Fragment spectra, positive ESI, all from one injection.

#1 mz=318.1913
- 111.0445 (16) C6H7O2+
- 154.1228 (21) C9H16NO+ loss of C6H12O5
- 159.1131 (6)
- 166.1229 (16) C10H16NO+ loss of C5H12O5
- 173.1287 (6)
- 196.1329 (12) C11H18NO2+ loss of C4H10O4
- 246.1492 (12) C15H20NO2+ loss of H8O4
- 264.1597 (25) C15H22NO3+ loss of 3 H2O
- 282.1703 (23) C15H24NO4+ loss of 2 H2O
- 300.1806 (100) C15H26NO5+ loss of H2O
- 318.1916 (32) C15H28NO6+ precursor
Assignment: Likely formula C15H27NO6 ([M+H]+, ion C15H28NO6+). Retention 118 s.

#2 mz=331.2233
- 55.0552 (5) C4H7+
- 69.0342 (9) C4H5O+
- 70.0657 (7) C4H8N+
- 72.0815 (9) C4H10N+
- 76.9940 (5)
- 84.0816 (13) C5H10N+
- 86.0970 (36) C5H12N+
- 101.0602 (15) C5H9O2+
- 112.0760 (8) C6H10NO+
- 120.0815 (9) C8H10N+
- 129.1022 (8) C6H13N2O+
- 168.1383 (39) C10H18NO+ loss of C6H13NO4
- 186.1490 (100) C10H20NO2+ loss of C6H11NO3
- 196.1336 (21) C11H18NO2+ loss of C5H13NO3
- 230.0482 (9)
- 331.2217 (24) C16H31N2O5+ precursor
Assignment: Likely formula C16H30N2O5 ([M+H]+, ion C16H31N2O5+). Likely class: Carboxylic acids and derivatives. Retention 119 s.

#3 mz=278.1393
- 70.0658 (8) C4H8N+
- 84.0814 (11) C5H10N+ loss of C10H10O4
- 93.0704 (10) C7H9+ loss of C8H11NO4
- 95.0862 (35) C7H11+ loss of C8H9NO4
- 118.0690 (11)
- 119.0859 (21) C9H11+ loss of C6H9NO4
- 124.0397 (65) C6H6NO2+ loss of C9H14O2
- 130.8565 (5)
- 137.0962 (10) C9H13O+ loss of C6H7NO3
- 155.1068 (8) C9H15O2+ loss of C6H5NO2
- 278.1386 (100) C15H20NO4+ precursor
Assignment: The ion is C15H20NO4+. Retention 119 s.

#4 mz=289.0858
- 68.0502 (20) C4H6N+
- 70.0660 (7) C4H8N+
- 84.0813 (5) C5H10N+
- 86.0970 (4) C5H12N+
- 114.0553 (100) C5H8NO2+ loss of C6H9NO3S
- 116.0169 (10) C4H6NOS+ loss of C7H11NO4
- 130.1230 (6)
- 158.0273 (26) C6H8NO2S+ loss of C5H9NO3
- 172.0427 (44) C7H10NO2S+ loss of C4H7NO3
- 176.0378 (5) C6H10NO3S+ loss of C5H7NO2
- 225.0694 (11) C10H13N2O2S+ loss of CH2O2 + H2O
- 243.0803 (39) C10H15N2O3S+ loss of CH2O2
- 289.0852 (57) C11H17N2O5S+ precursor
Assignment: The ion is C11H17N2O5S+. Likely class: Carboxylic acids and derivatives. Retention 122 s.

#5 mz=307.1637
- 53.0057 (5)
- 70.0658 (17) C4H8N+
- 72.0816 (12) C4H10N+
- 77.9485 (4)
- 84.0814 (17) C5H10N+
- 86.0970 (19) C5H12N+
- 110.0718 (5)
- 126.0662 (8)
- 138.0853 (5)
- 154.0474 (8) C5H9NNaO3+ loss of C9H15NO
- 158.0596 (6) C10H8NO+ loss of C4H16NNaO3
- 175.0864 (6)
- 176.1044 (6) C9H15NNaO+ loss of C5H9NO3
- 182.1176 (10) C10H16NO2+ loss of C4H8NNaO2
- 247.1416 (32) C12H20N2NaO2+ loss of C2H4O2
- 261.0867 (6)
- 271.1422 (12)
- 307.1632 (100) C14H24N2NaO4+ precursor
Assignment: The ion is C14H24N2NaO4+. This ion alone may not settle the call. Retention 127 s.

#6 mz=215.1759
- 69.0707 (5) C5H9+ loss of C6H14N2O2
- 70.0658 (9) C4H8N+ loss of C7H15NO2
- 71.0499 (7) C4H7O+ loss of C7H16N2O
- 72.0815 (29) C4H10N+ loss of C7H13NO2
- 74.8911 (4)
- 84.0815 (16) C5H10N+ loss of C6H13NO2
- 86.0605 (6) C4H8NO+ loss of C7H15NO
- 86.0969 (35) C5H12N+ loss of C6H11NO2
- 114.0918 (8) C6H12NO+ loss of C5H11NO
- 126.0905 (5)
- 127.1237 (5) C7H15N2+ loss of C4H8O2
- 128.1073 (100) C7H14NO+ loss of C4H9NO
- 131.1181 (8) C6H15N2O+ loss of C5H8O
- 142.1228 (64) C8H16NO+ loss of C3H7NO
- 145.1338 (94) C7H17N2O+ loss of C4H6O
- 156.1387 (5) C9H18NO+ loss of C2H5NO
- 158.0710 (6)
- 159.1496 (45) C8H19N2O+ loss of C3H4O
- 169.0858 (8)
- 215.1753 (41) C11H23N2O2+ precursor
Assignment: Level 3: related to the [M+H]+ ion of a known compound, CCC(=O)NCCCCCNC(C)=O, with +CH2 (+14.0157 Da). (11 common, 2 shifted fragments) That gives C11H22N2O2 ([M+H]+). Probably one more CH2 (methylated form or homolog); the site is not known. The link is tentative. Retention 128 s.

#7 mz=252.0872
- 70.0659 (5) C4H8N+ loss of C8H6O5
- 84.0815 (10) C5H10N+ loss of C7H4O5
- 86.0606 (17) C4H8NO+ loss of C8H6O4
- 104.0709 (4) C4H10NO2+ loss of C8H4O3
- 107.0496 (9) C7H7O+ loss of C5H7NO4
- 120.0806 (6) C8H10N+ loss of C4H4O5
- 131.0493 (13) C9H7O+ loss of C3H7NO4
- 146.0604 (5) C9H8NO+ loss of C3H6O4
- 164.0711 (14) C9H10NO2+ loss of C3H4O3
- 175.0396 (6) C10H7O3+ loss of C2H7NO2
- 192.0652 (7) C10H10NO3+ loss of C2H4O2
- 234.0760 (5) C12H12NO4+ loss of H2O
- 252.0870 (100) C12H14NO5+ precursor
Assignment: Best ion formula, uncertain: C12H14NO5+. Retention 130 s.

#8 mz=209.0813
- 103.0549 (6) C8H7+ loss of C3H6O4
- 107.0865 (5) C8H11+ loss of C3H2O4
- 121.0650 (5) C8H9O+ loss of C3H4O3
- 121.1018 (5) C9H13+ loss of C2O4
- 123.0443 (19) C7H7O2+ loss of C4H6O2
- 131.0494 (32) C9H7O+ loss of C2H6O3
- 131.0857 (12) C10H11+ loss of CH2O4
- 145.0649 (5) C10H9O+ loss of CH2O2 + H2O
- 145.1011 (6)
- 147.0445 (8) C9H7O2+ loss of C2H6O2
- 149.0599 (100) C9H9O2+ loss of C2H4O2
- 149.0962 (13)
- 163.0755 (8) C10H11O2+ loss of CH2O2
- 163.1117 (5)
- 191.0697 (8)
- 191.1068 (9)
Assignment: The ion is C11H13O4+. Retention 132 s.

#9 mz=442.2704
- 70.0660 (8) C4H8N+
- 72.0815 (13) C4H10N+
- 84.0813 (10) C5H10N+
- 86.0970 (3) C5H12N+
- 112.1129 (3) C7H14N+
- 233.0966 (5) C17H13O+
- 278.1179 (4)
- 335.1759 (9)
- 336.1597 (5)
- 349.1923 (4) C22H25N2O2+ loss of C3H11NO2
- 353.1847 (8)
- 406.2496 (6) C25H32N3O2+ loss of 2 H2O
- 407.2332 (14) C25H31N2O3+ loss of H2O + NH3
- 424.2598 (67) C25H34N3O3+ loss of H2O
- 442.2704 (100) C25H36N3O4+ precursor
Assignment: Likely formula C25H35N3O4 ([M+H]+, ion C25H36N3O4+). Retention 137 s.

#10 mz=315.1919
- 70.0660 (9) C4H8N+
- 72.0814 (8) C4H10N+
- 84.0452 (5) C4H6NO+
- 84.0813 (25) C5H10N+
- 86.0972 (16) C5H12N+
- 96.0451 (13) C5H6NO+
- 108.0453 (9) C6H6NO+
- 114.0669 (6)
- 116.0705 (5) C5H10NO2+ loss of C10H17NO3
- 120.0816 (9) C8H10N+ loss of C7H17NO5
- 123.0443 (5) C7H7O2+ loss of C8H20N2O3
- 126.0557 (15) C6H8NO2+ loss of C9H19NO3
- 126.0919 (5) C7H12NO+ loss of C8H15NO4
- 129.1035 (5) C6H13N2O+ loss of C9H14O4
- 144.0657 (20) C6H10NO3+ loss of C9H17NO2
- 152.0715 (6) C8H10NO2+ loss of C7H17NO3
- 154.1232 (13) C9H16NO+ loss of C6H11NO4
- 156.1026 (8) C8H14NO2+ loss of C7H13NO3
- 166.1226 (20) C10H16NO+ loss of C5H11NO4
- 223.1478 (5)
- 255.0670 (5)
- 261.1599 (100) C15H21N2O2+ loss of 3 H2O
- 262.1450 (9) C15H20NO3+ loss of 2 H2O + NH3
- 279.1710 (6) C15H23N2O3+ loss of 2 H2O
- 280.1545 (26) C15H22NO4+ loss of H2O + NH3
- 297.1813 (25) C15H25N2O4+ loss of H2O
- 309.1331 (8)
- 315.1918 (12) C15H27N2O5+ precursor
Assignment: Best ion formula, uncertain: C15H27N2O5+. Retention 138 s.

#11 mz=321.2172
- 55.9950 (3)
- 70.0657 (8) C4H8N+
- 72.0816 (4) C4H10N+
- 84.0447 (4) C4H6NO+
- 84.0814 (28) C5H10N+
- 86.0971 (19) C5H12N+
- 87.9109 (4)
- 110.0714 (4)
- 120.0808 (3) C8H10N+
- 122.0971 (16) C8H12N+ loss of C10H17NO3
- 130.0860 (9) C6H12NO2+ loss of C12H17NO
- 191.0864 (4)
- 206.1538 (5) C13H20NO+ loss of C5H9NO2
- 251.1741 (6)
- 304.1155 (3)
- 321.2166 (100) C18H29N2O3+ precursor
Assignment: The ion is C18H29N2O3+. Retention 138 s.

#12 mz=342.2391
- 70.0658 (8) C4H8N+
- 84.0813 (24) C5H10N+
- 86.0971 (25) C5H12N+
- 116.0711 (14) C5H10NO2+
- 129.1025 (100) C6H13N2O+
- 137.0962 (6) C9H13O+
- 153.1028 (10) C8H13N2O+ loss of C9H19NO3
- 154.1228 (40) C9H16NO+ loss of C8H16N2O3
- 171.1132 (22) C8H15N2O2+ loss of C9H17NO2
- 172.1332 (85) C9H18NO2+ loss of C8H14N2O2
- 199.1806 (7) C11H23N2O+ loss of C6H9NO3
- 301.0729 (6)
- 324.2282 (12) C17H30N3O3+ loss of H2O
- 342.2389 (43) C17H32N3O4+ precursor
Assignment: Likely formula C17H31N3O4 ([M+H]+, ion C17H32N3O4+). Retention 139 s.
Chance of each structure for C17H31N3O4 [M+H]+: CC(=O)NC(CCCCN)C(=O)NCC1(CC(=O)O)CCCCC1 (in silico): 14%; not listed: 86%

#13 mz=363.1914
- 70.0658 (42) C4H8N+
- 84.0814 (8) C5H10N+
- 86.0971 (6) C5H12N+
- 101.0602 (12) C5H9O2+
- 170.1177 (100) C9H16NO2+ loss of C10H11NO3
- 363.1916 (47) C19H27N2O5+ precursor
Assignment: Likely formula C19H26N2O5 ([M+H]+, ion C19H27N2O5+). Likely class: Carboxylic acids and derivatives. Retention 140 s.

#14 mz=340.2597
- 69.0706 (5) C5H9+
- 70.0659 (15) C4H8N+
- 72.0816 (9) C4H10N+
- 72.8920 (5)
- 84.0815 (34) C5H10N+
- 86.0971 (21) C5H12N+
- 91.0547 (6) C7H7+
- 96.0813 (27) C6H10N+
- 98.0966 (7) C6H12N+
- 110.0716 (6) C5H8N3+
- 113.1076 (6) C6H13N2+
- 114.0918 (19) C6H12NO+
- 120.0270 (5)
- 120.0816 (6) C8H10N+
- 151.0376 (5)
- 166.1227 (12) C10H16NO+ loss of C8H18N2O2
- 175.1376 (5)
- 209.1648 (51) C12H21N2O+ loss of C6H13NO2
- 222.9895 (5)
- 227.1761 (16) C12H23N2O2+ loss of C6H11NO
- 254.8967 (6)
- 322.2155 (9)
- 322.2495 (84) C18H32N3O2+ loss of H2O
- 340.2596 (100) C18H34N3O3+ precursor
Assignment: The ion is C18H34N3O3+. Retention 142 s.

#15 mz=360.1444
- 70.0658 (15) C4H8N+
- 84.0815 (9) C5H10N+
- 86.0970 (9) C5H12N+
- 123.0441 (13) C7H7O2+
- 147.0443 (6) C9H7O2+
- 166.1230 (12) C10H16NO+ loss of C9H6O5
- 190.0862 (10) C11H12NO2+ loss of C8H10O4
- 191.0704 (39) C11H11O3+ loss of C8H11NO3
- 208.0969 (100) C11H14NO3+ loss of C8H8O3
- 325.1072 (7) C19H17O5+ loss of H2O + NH3
- 360.1445 (30) C19H22NO6+ precursor
Assignment: The ion is C19H22NO6+. Likely class: Flavonoids. Retention 142 s.

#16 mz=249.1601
- 72.0816 (2) C4H10N+ loss of C10H11NO2
- 84.0814 (2) C5H10N+ loss of C9H11NO2
- 93.0704 (2) C7H9+ loss of C7H12N2O2
- 95.0609 (39) C5H7N2+ loss of C9H14O2
- 95.0861 (10) C7H11+ loss of C7H10N2O2
- 96.0448 (7) C5H6NO+ loss of C9H15NO
- 119.0859 (5) C9H11+ loss of C5H10N2O2
- 137.0963 (2) C9H13O+ loss of C5H8N2O
- 154.1226 (5) C9H16NO+ loss of C5H5NO
- 232.1070 (2)
- 249.1597 (100) C14H21N2O2+ precursor
Assignment: Likely formula C14H20N2O2 ([M+H]+, ion C14H21N2O2+). Retention 142 s.

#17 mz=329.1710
- 56.0503 (5) C3H6N+
- 70.0659 (11) C4H8N+
- 72.0815 (9) C4H10N+
- 84.0815 (22) C5H10N+
- 86.0971 (20) C5H12N+
- 96.0449 (97) C5H6NO+
- 97.0291 (8) C5H5O2+
- 116.0710 (6) C5H10NO2+
- 120.0814 (6) C8H10N+
- 123.0446 (8) C7H7O2+
- 129.1025 (10) C6H13N2O+
- 137.0234 (8) C7H5O3+ loss of C8H20N2O3
- 141.0186 (6) C6H5O4+ loss of C9H20N2O2
- 154.1231 (34) C9H16NO+ loss of C6H9NO5
- 160.0083 (5)
- 166.1229 (46) C10H16NO+ loss of C5H9NO5
- 170.1350 (5)
- 249.1579 (5)
- 250.1447 (5) C14H20NO3+ loss of CH5NO3
- 266.0249 (4)
- 293.1486 (7)
- 294.1336 (100) C15H20NO5+ loss of H2O + NH3
- 294.1649 (9)
- 311.1598 (17) C15H23N2O5+ loss of H2O
- 312.1443 (17) C15H22NO6+ loss of NH3
Assignment: The ion is C15H25N2O6+. Retention 144 s.

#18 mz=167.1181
- 55.0551 (16) C4H7+ loss of C5H8N2O
- 83.0862 (49) C6H11+ loss of C3H4N2O
- 126.0916 (100) C7H12NO+ loss of C2H3N
- 167.1181 (34) C9H15N2O+ precursor
Assignment: The ion is C9H15N2O+. Retention 145 s.

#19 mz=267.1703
- 84.0813 (7) C5H10N+ loss of C9H13NO3
- 96.0450 (44) C5H6NO+ loss of C9H17NO2
- 97.0291 (11) C5H5O2+ loss of C9H18N2O
- 154.1227 (27) C9H16NO+ loss of C5H7NO2
- 166.1226 (24) C10H16NO+ loss of C4H7NO2
- 179.0707 (11) C10H11O3+ loss of C4H12N2
- 249.1602 (25) C14H21N2O2+ loss of H2O
- 250.1438 (100) C14H20NO3+ loss of NH3
- 267.1706 (6) C14H23N2O3+ precursor
Assignment: The ion is C14H23N2O3+. Retention 146 s.

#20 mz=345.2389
- 84.0816 (6) C5H10N+
- 86.0970 (33) C5H12N+
- 101.0604 (9) C5H9O2+
- 112.0760 (8) C6H10NO+
- 168.1384 (32) C10H18NO+ loss of C7H15NO4
- 186.1490 (100) C10H20NO2+ loss of C7H13NO3
- 196.1333 (10) C11H18NO2+ loss of C6H15NO3
- 345.2384 (34) C17H33N2O5+ precursor
Assignment: Likely formula C17H32N2O5 ([M+H]+, ion C17H33N2O5+). Likely class: Carboxylic acids and derivatives. Retention 146 s.

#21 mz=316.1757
- 86.0969 (12) C5H12N+
- 97.0291 (5) C5H5O2+
- 154.1228 (54) C9H16NO+ loss of C6H10O5
- 157.1337 (12)
- 166.1228 (48) C10H16NO+ loss of C5H10O5
- 196.1334 (100) C11H18NO2+ loss of C4H8O4
- 220.1334 (45) C13H18NO2+ loss of C2H8O4
- 250.1438 (13) C14H20NO3+ loss of CH6O3
- 262.1437 (13) C15H20NO3+ loss of 3 H2O
- 280.1546 (12) C15H22NO4+ loss of 2 H2O
- 298.1650 (8) C15H24NO5+ loss of H2O
- 316.1762 (17) C15H26NO6+ precursor
Assignment: Likely formula C15H25NO6 ([M+H]+, ion C15H26NO6+). Retention 147 s.

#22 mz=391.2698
- 55.0550 (5) C4H7+
- 70.0658 (17) C4H8N+
- 71.0861 (10) C5H11+
- 72.0814 (38) C4H10N+
- 83.0863 (6) C6H11+
- 84.0814 (21) C5H10N+
- 86.0970 (19) C5H12N+
- 91.9194 (6)
- 99.0920 (28) C5H11N2+
- 116.0708 (10) C5H10NO2+
- 126.0912 (6) C7H12NO+
- 127.9869 (6)
- 129.1024 (11) C6H13N2O+
- 149.0232 (44) C8H5O3+
- 167.0338 (7) C6H5N3O3+•
- 168.1014 (5)
- 180.1021 (34) C10H14NO2+
- 192.0736 (5)
- 195.1128 (29) C10H15N2O2+ loss of C11H20N2O
- 208.0970 (20) C11H14NO3+ loss of C10H21N3
- 209.1005 (22)
- 221.1776 (5)
- 249.1604 (34) C14H21N2O2+ loss of C7H14N2O
- 303.1700 (11) C17H23N2O3+ loss of C4H12N2
- 320.1980 (23) C17H26N3O3+ loss of C4H9N
- 374.2433 (68) C21H32N3O3+ loss of NH3
- 386.2764 (5)
- 391.2708 (100) C21H35N4O3+ precursor
Assignment: Best ion formula, uncertain: C21H35N4O3+. Retention 148 s.

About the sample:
Organism: Homo sapiens
MS platform: Q Exactive
Treatment: anti-inflammatory diet
Time: visit T2
Extract: methanol-water (1:1)
Material: feces
Clinical group: rheumatoid arthritis
Method: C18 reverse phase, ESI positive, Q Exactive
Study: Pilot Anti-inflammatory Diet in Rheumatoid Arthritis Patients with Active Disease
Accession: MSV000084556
